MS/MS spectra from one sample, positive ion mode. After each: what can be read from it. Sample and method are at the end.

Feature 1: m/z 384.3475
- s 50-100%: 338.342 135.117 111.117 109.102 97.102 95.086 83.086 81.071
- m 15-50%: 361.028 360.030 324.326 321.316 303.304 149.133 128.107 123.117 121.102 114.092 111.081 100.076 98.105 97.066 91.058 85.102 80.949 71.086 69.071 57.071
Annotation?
Ion C23H46NO3+, likely [M+H]+ of C23H45NO3; structure open. Retention 632 s.
Annotated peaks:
  324.326 C21H42NO+ (C2H4O2 lost)
  321.316 C22H41O+ (CH5NO2 lost)
  149.133 C11H17+
  135.117 C10H15+
  128.107 C7H14NO+
  121.102 C9H13+
  114.092 C6H12NO+
  111.117 C8H15+
  111.081 C7H11O+
  109.102 C8H13+
  100.076 C5H10NO+
  97.102 C7H13+
  97.066 C6H9O+
  95.086 C7H11+
  85.102 C6H13+
  83.086 C6H11+
  81.071 C6H9+
  71.086 C5H11+
  69.071 C5H9+
  57.071 C4H9+

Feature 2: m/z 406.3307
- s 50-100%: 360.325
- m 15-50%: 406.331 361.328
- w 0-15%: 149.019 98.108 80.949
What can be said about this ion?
Composition C23H45NNaO3+; not identified further. Another ion of the same compound would help confirm this. Retention 643 s.
Annotated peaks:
  406.331 precursor
  360.325 C22H43NNaO+ (CH2O2 lost)

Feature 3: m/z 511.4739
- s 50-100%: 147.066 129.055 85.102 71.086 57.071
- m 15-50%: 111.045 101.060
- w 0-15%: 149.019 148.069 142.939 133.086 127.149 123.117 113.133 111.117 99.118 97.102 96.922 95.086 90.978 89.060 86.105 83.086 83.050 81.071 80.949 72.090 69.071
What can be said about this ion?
Composition C32H63O4+; not identified further. Class: Fatty Acyls. Retention 643 s.
Annotated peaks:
  147.066 C6H11O4+
  129.055 C6H9O3+
  113.133 C8H17+
  111.045 C6H7O2+
  101.060 C5H9O2+
  99.118 C7H15+
  97.102 C7H13+
  85.102 C6H13+
  83.050 C5H7O+
  71.086 C5H11+
  57.071 C4H9+

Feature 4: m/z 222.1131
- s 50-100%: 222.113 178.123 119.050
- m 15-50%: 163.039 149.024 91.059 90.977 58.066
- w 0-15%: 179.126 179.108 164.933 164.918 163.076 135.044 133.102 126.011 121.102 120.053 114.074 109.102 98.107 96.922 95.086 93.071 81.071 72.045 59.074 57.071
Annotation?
Composition C12H16NO3+; not identified further. Retention 643 s.
Ranked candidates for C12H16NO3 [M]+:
  C[N+](C)(C)CC(=O)c1ccc(C(=O)O)cc1 (in silico) 0.09
  C[N+](C)(C)C(C(=O)O)C(=O)c1ccccc1 (in silico) 0.07
  none of these 0.84
Annotated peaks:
  222.113 precursor
  178.123 C11H16NO+ (CO2 lost)
  163.076 C10H11O2+ (C2H5NO lost)
  163.039 C9H7O3+ (C3H9N lost)
  149.024 C8H5O3+ (C4H11N lost)
  135.044 C8H7O2+ (C4H9NO lost)
  133.102 C10H13+ (C2H3NO3 lost)
  121.102 C9H13+
  119.050 C8H7O+
  109.102 C8H13+
  95.086 C7H11+
  81.071 C6H9+
  58.066 C3H8N+
  57.071 C4H9+

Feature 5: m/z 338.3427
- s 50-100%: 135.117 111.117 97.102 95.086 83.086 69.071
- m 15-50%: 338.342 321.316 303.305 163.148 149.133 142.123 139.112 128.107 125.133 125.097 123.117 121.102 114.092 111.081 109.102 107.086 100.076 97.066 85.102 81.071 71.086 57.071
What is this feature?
[M+H]+ of FA 22:1 amide, C22H43NO; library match, given at the level the spectrum supports. (fatty acid amide). Retention 644 s.
Annotated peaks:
  338.342 precursor
  321.316 C22H41O+ (NH3 lost)
  303.305 C22H39+ (H2O + NH3 lost)
  163.148 C12H19+
  149.133 C11H17+
  142.123 C8H16NO+
  139.112 C9H15O+
  135.117 C10H15+
  128.107 C7H14NO+
  125.133 C9H17+
  125.097 C8H13O+
  121.102 C9H13+
  114.092 C6H12NO+
  111.117 C8H15+
  111.081 C7H11O+
  109.102 C8H13+
  107.086 C8H11+
  100.076 C5H10NO+
  97.102 C7H13+
  97.066 C6H9O+
  95.086 C7H11+
  85.102 C6H13+
  83.086 C6H11+
  81.071 C6H9+
  71.086 C5H11+
  69.071 C5H9+
  57.071 C4H9+

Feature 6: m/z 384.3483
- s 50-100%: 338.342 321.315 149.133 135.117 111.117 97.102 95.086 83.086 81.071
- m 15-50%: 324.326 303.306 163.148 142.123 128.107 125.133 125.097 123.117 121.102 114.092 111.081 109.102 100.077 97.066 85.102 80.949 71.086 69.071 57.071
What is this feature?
Composition C23H46NO3+; not identified further. Retention 644 s.
Annotated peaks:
  338.342 C22H44NO+ (CH2O2 lost)
  303.306 C22H39+ (CH7NO3 lost)
  163.148 C12H19+
  149.133 C11H17+
  142.123 C8H16NO+
  135.117 C10H15+
  128.107 C7H14NO+
  125.133 C9H17+
  125.097 C8H13O+
  121.102 C9H13+
  114.092 C6H12NO+
  111.117 C8H15+
  111.081 C7H11O+
  109.102 C8H13+
  100.077 C5H10NO+
  97.102 C7H13+
  97.066 C6H9O+
  95.086 C7H11+
  85.102 C6H13+
  83.086 C6H11+
  81.071 C6H9+
  71.086 C5H11+
  69.071 C5H9+
  57.071 C4H9+

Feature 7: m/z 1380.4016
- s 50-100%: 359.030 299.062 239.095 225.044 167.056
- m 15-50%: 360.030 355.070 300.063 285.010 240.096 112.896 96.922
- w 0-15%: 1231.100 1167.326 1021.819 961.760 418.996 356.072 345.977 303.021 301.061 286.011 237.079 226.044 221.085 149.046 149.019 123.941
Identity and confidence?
Unknown. Retention 646 s.

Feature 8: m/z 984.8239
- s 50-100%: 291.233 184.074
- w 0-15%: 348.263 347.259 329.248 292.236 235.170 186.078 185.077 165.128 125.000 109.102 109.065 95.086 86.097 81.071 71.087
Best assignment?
Unknown. Retention 648 s.

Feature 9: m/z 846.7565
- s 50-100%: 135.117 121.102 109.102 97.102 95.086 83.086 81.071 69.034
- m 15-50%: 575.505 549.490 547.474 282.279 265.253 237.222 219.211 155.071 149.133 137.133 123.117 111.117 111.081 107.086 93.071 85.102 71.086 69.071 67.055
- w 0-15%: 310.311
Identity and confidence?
Composition C53H100NO6+; not identified further. Class: Glycerolipids. Retention 653 s.
Annotated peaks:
  575.505 C37H67O4+
  549.490 C35H65O4+
  547.474 C35H63O4+
  310.311 C20H40NO+
  282.279 C18H36NO+
  265.253 C18H33O+
  237.222 C16H29O+
  219.211 C16H27+
  155.071 C8H11O3+
  149.133 C11H17+
  137.133 C10H17+
  135.117 C10H15+
  121.102 C9H13+
  111.117 C8H15+
  111.081 C7H11O+
  109.102 C8H13+
  107.086 C8H11+
  97.102 C7H13+
  95.086 C7H11+
  93.071 C7H9+
  85.102 C6H13+
  83.086 C6H11+
  81.071 C6H9+
  71.086 C5H11+
  69.071 C5H9+
  69.034 C4H5O+
  67.055 C5H7+

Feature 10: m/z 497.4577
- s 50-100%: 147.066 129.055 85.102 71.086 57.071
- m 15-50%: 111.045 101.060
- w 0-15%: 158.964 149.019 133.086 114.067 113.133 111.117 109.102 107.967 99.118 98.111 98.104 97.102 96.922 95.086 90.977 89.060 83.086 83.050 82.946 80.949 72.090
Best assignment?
Level 4: C31H60O4 | [M+H]+. Retention 653 s.
Annotated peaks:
  147.066 C6H11O4+
  129.055 C6H9O3+
  113.133 C8H17+
  111.045 C6H7O2+
  109.102 C8H13+
  101.060 C5H9O2+
  99.118 C7H15+
  97.102 C7H13+
  95.086 C7H11+
  85.102 C6H13+
  83.050 C5H7O+
  71.086 C5H11+
  57.071 C4H9+

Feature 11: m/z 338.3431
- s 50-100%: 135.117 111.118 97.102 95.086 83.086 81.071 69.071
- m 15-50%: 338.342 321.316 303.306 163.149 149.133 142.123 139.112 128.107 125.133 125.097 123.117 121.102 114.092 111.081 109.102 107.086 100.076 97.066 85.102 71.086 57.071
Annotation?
Composition C22H44NO+; not identified further. Class: Fatty Acyls. Retention 655 s.
Annotated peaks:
  338.342 precursor
  321.316 C22H41O+ (NH3 lost)
  303.306 C22H39+ (H2O + NH3 lost)
  163.149 C12H19+
  149.133 C11H17+
  142.123 C8H16NO+
  139.112 C9H15O+
  135.117 C10H15+
  128.107 C7H14NO+
  125.133 C9H17+
  125.097 C8H13O+
  121.102 C9H13+
  114.092 C6H12NO+
  111.118 C8H15+
  111.081 C7H11O+
  109.102 C8H13+
  107.086 C8H11+
  100.076 C5H10NO+
  97.102 C7H13+
  97.066 C6H9O+
  95.086 C7H11+
  85.102 C6H13+
  83.086 C6H11+
  81.071 C6H9+
  71.086 C5H11+
  69.071 C5H9+
  57.071 C4H9+

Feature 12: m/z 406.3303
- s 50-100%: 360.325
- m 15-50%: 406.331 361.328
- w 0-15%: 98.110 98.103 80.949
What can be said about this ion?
Composition C23H45NNaO3+; not identified further. Another ion of the same compound would help confirm this. Retention 655 s.
Annotated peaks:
  406.331 precursor
  360.325 C22H43NNaO+ (CH2O2 lost)

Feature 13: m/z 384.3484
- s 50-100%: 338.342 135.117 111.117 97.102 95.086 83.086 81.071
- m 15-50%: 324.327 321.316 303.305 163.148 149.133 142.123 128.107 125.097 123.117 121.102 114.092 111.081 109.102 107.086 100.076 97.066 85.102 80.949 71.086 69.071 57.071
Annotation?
Ion C23H46NO3+, likely [M+H]+ of C23H45NO3; structure open. Retention 656 s.
Annotated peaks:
  338.342 C22H44NO+ (CH2O2 lost)
  324.327 C21H42NO+ (C2H4O2 lost)
  321.316 C22H41O+ (CH5NO2 lost)
  303.305 C22H39+ (CH7NO3 lost)
  163.148 C12H19+
  149.133 C11H17+
  142.123 C8H16NO+
  135.117 C10H15+
  128.107 C7H14NO+
  125.097 C8H13O+
  121.102 C9H13+
  114.092 C6H12NO+
  111.117 C8H15+
  111.081 C7H11O+
  109.102 C8H13+
  107.086 C8H11+
  100.076 C5H10NO+
  97.102 C7H13+
  97.066 C6H9O+
  95.086 C7H11+
  85.102 C6H13+
  83.086 C6H11+
  81.071 C6H9+
  71.086 C5H11+
  69.071 C5H9+
  57.071 C4H9+

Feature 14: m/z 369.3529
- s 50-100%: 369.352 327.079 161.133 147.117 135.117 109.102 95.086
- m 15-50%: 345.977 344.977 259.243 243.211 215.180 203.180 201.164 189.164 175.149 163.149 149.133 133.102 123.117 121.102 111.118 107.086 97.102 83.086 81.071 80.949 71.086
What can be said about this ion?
Composition C27H45+; not identified further. Class: Steroids and steroid derivatives. Possibly formed in the source. Retention 660 s.
Annotated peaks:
  369.352 precursor
  259.243 C19H31+
  243.211 C18H27+
  215.180 C16H23+
  203.180 C15H23+
  201.164 C15H21+
  189.164 C14H21+
  175.149 C13H19+
  163.149 C12H19+
  161.133 C12H17+
  149.133 C11H17+
  147.117 C11H15+
  135.117 C10H15+
  133.102 C10H13+
  121.102 C9H13+
  111.118 C8H15+
  109.102 C8H13+
  107.086 C8H11+
  97.102 C7H13+
  95.086 C7H11+
  83.086 C6H11+
  81.071 C6H9+
  71.086 C5H11+

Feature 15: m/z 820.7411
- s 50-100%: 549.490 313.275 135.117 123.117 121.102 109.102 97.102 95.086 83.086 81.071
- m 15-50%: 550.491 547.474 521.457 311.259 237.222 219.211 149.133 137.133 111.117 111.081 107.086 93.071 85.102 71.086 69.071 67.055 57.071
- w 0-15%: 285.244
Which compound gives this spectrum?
Level 3: TG 48:2 | C51H94O6 | [M+NH4]+. Retention 663 s.
Annotated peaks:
  549.490 C35H65O4+
  547.474 C35H63O4+
  521.457 C33H61O4+
  313.275 C19H37O3+
  311.259 C19H35O3+
  285.244 C17H33O3+
  237.222 C16H29O+
  219.211 C16H27+
  149.133 C11H17+
  137.133 C10H17+
  135.117 C10H15+
  121.102 C9H13+
  111.117 C8H15+
  111.081 C7H11O+
  109.102 C8H13+
  107.086 C8H11+
  97.102 C7H13+
  95.086 C7H11+
  93.071 C7H9+
  85.102 C6H13+
  83.086 C6H11+
  81.071 C6H9+
  71.086 C5H11+
  69.071 C5H9+
  67.055 C5H7+
  57.071 C4H9+

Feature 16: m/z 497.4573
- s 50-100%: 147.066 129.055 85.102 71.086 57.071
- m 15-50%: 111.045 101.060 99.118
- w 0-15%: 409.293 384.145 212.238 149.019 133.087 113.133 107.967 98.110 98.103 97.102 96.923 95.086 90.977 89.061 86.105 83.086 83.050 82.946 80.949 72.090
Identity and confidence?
C31H61O4+ fits the precursor and fragments; [M+H]+ of C31H60O4. Structure not assigned. Retention 665 s.
Annotated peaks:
  147.066 C6H11O4+
  129.055 C6H9O3+
  113.133 C8H17+
  111.045 C6H7O2+
  101.060 C5H9O2+
  99.118 C7H15+
  85.102 C6H13+
  83.086 C6H11+
  71.086 C5H11+
  57.071 C4H9+

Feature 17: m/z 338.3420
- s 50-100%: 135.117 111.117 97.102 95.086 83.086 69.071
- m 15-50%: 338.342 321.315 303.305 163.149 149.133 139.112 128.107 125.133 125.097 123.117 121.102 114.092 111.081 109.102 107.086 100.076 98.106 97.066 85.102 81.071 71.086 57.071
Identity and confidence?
Composition C22H44NO+; not identified further. Class: Fatty Acyls. Retention 666 s.
Annotated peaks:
  338.342 precursor
  303.305 C22H39+ (H2O + NH3 lost)
  163.149 C12H19+
  149.133 C11H17+
  139.112 C9H15O+
  135.117 C10H15+
  128.107 C7H14NO+
  125.133 C9H17+
  125.097 C8H13O+
  121.102 C9H13+
  114.092 C6H12NO+
  111.117 C8H15+
  111.081 C7H11O+
  109.102 C8H13+
  107.086 C8H11+
  100.076 C5H10NO+
  97.102 C7H13+
  97.066 C6H9O+
  95.086 C7H11+
  85.102 C6H13+
  83.086 C6H11+
  81.071 C6H9+
  71.086 C5H11+
  69.071 C5H9+
  57.071 C4H9+

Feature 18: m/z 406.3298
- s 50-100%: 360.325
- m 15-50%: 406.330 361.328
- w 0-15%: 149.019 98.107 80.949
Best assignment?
Composition C23H45NNaO3+; not identified further. Another ion of the same compound would help confirm this. Retention 666 s.
Annotated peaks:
  406.330 precursor
  360.325 C22H43NNaO+ (CH2O2 lost)

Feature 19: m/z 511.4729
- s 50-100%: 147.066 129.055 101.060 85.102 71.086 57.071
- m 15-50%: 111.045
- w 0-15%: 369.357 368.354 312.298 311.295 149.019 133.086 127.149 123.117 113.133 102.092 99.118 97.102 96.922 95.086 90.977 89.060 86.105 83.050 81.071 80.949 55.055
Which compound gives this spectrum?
Composition C32H63O4+; not identified further. Class: Fatty Acyls. Retention 667 s.
Annotated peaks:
  311.295 C20H39O2+
  147.066 C6H11O4+
  129.055 C6H9O3+
  113.133 C8H17+
  111.045 C6H7O2+
  101.060 C5H9O2+
  99.118 C7H15+
  95.086 C7H11+
  85.102 C6H13+
  83.050 C5H7O+
  81.071 C6H9+
  71.086 C5H11+
  57.071 C4H9+

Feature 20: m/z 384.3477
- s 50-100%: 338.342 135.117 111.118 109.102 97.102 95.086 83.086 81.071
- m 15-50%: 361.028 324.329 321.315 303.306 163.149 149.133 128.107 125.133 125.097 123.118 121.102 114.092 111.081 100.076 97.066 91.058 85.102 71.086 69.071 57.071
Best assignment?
Ion C23H46NO3+, likely [M+H]+ of C23H45NO3; structure open. Retention 667 s.
Annotated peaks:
  324.329 C21H42NO+ (C2H4O2 lost)
  303.306 C22H39+ (CH7NO3 lost)
  163.149 C12H19+
  149.133 C11H17+
  135.117 C10H15+
  128.107 C7H14NO+
  125.133 C9H17+
  125.097 C8H13O+
  121.102 C9H13+
  114.092 C6H12NO+
  111.118 C8H15+
  111.081 C7H11O+
  109.102 C8H13+
  100.076 C5H10NO+
  97.102 C7H13+
  97.066 C6H9O+
  95.086 C7H11+
  85.102 C6H13+
  83.086 C6H11+
  81.071 C6H9+
  71.086 C5H11+
  69.071 C5H9+
  57.071 C4H9+

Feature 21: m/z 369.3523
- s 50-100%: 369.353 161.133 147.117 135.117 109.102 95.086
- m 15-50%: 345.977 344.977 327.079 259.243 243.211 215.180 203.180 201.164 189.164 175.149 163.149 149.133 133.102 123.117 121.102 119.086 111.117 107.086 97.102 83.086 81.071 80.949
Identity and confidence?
Composition C27H45+; not identified further. Class: Steroids and steroid derivatives. Retention 670 s.
Annotated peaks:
  369.353 precursor
  259.243 C19H31+
  243.211 C18H27+
  215.180 C16H23+
  203.180 C15H23+
  201.164 C15H21+
  189.164 C14H21+
  175.149 C13H19+
  163.149 C12H19+
  161.133 C12H17+
  149.133 C11H17+
  147.117 C11H15+
  135.117 C10H15+
  133.102 C10H13+
  121.102 C9H13+
  119.086 C9H11+
  111.117 C8H15+
  109.102 C8H13+
  107.086 C8H11+
  97.102 C7H13+
  95.086 C7H11+
  83.086 C6H11+
  81.071 C6H9+

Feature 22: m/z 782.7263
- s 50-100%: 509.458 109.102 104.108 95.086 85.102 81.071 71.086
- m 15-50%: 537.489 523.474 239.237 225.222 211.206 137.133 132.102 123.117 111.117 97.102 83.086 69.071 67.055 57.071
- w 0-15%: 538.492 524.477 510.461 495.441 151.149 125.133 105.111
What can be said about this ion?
Composition C48H96NO6+; not identified further. Class: Glycerolipids. Retention 673 s.
Annotated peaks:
  537.489 C34H65O4+
  523.474 C33H63O4+
  509.458 C32H61O4+
  495.441 C31H59O4+
  239.237 C16H31O+
  225.222 C15H29O+
  211.206 C14H27O+
  151.149 C11H19+
  137.133 C10H17+
  125.133 C9H17+
  111.117 C8H15+
  109.102 C8H13+
  97.102 C7H13+
  95.086 C7H11+
  85.102 C6H13+
  83.086 C6H11+
  81.071 C6H9+
  71.086 C5H11+
  69.071 C5H9+
  67.055 C5H7+
  57.071 C4H9+

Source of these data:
Organism: Mus musculus
Acquired on: Q Exactive Plus
Dose: 0
Strain: Neuro-2a
Material: cells
Treatment: untreated control
Project: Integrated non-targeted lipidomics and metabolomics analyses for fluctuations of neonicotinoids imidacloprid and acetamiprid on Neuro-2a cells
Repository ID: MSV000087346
